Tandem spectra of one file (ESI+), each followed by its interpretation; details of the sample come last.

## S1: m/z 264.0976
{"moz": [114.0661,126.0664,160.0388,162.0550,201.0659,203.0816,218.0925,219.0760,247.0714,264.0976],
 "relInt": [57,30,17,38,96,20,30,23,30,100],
 "ion": ["C4H8N3O+","C5H8N3O+","C9H6NO2+","C9H8NO2+","C11H9N2O2+ (CH5NO2 lost)","C11H11N2O2+ (CH3NO2 lost)","C11H12N3O2+ (CH2O2 lost)","C11H11N2O3+ (CH3NO lost)","C12H11N2O4+ (NH3 lost)","C12H14N3O4+ (precursor)"]}
Best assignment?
Best ion formula, uncertain: C12H14N3O4+. Elutes at 81 s.

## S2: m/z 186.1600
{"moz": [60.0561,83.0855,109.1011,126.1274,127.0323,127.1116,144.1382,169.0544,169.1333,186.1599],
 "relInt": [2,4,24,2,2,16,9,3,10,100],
 "ion": ["","C6H11+","C8H13+ (CH7N3O lost)","C8H16N+ (CH4N2O lost)","","C8H15O+ (CH5N3 lost)","C8H18NO+ (CH2N2 lost)","","C9H17N2O+ (NH3 lost)","C9H20N3O+ (precursor)"]}
Identity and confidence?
Likely formula C9H19N3O ([M+H]+, ion C9H20N3O+). Elutes at 83 s.
Possible structures for C9H19N3O [M+H]+ (probability): 0.45 2-(7-oxooctyl)guanidine, CC(=O)CCCCCCN=C(N)N; 0.55 something else

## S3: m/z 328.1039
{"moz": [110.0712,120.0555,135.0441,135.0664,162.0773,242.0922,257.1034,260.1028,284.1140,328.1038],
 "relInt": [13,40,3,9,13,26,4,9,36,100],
 "ion": ["C5H8N3+","C6H6N3+","C8H7O2+","C6H7N4+","C7H8N5+","C13H12N3O2+ (C2H2N2O2 lost)","C13H13N4O2+ (C2HNO2 lost)","C13H14N3O3+ (C2N2O lost)","C14H14N5O2+ (CO2 lost)","C15H14N5O4+ (precursor)"]}
Best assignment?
Likely formula C15H13N5O4 ([M+H]+, ion C15H14N5O4+). Elutes at 85 s.

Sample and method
Source given for the study: environmental samples
MS platform: Q Exactive
Study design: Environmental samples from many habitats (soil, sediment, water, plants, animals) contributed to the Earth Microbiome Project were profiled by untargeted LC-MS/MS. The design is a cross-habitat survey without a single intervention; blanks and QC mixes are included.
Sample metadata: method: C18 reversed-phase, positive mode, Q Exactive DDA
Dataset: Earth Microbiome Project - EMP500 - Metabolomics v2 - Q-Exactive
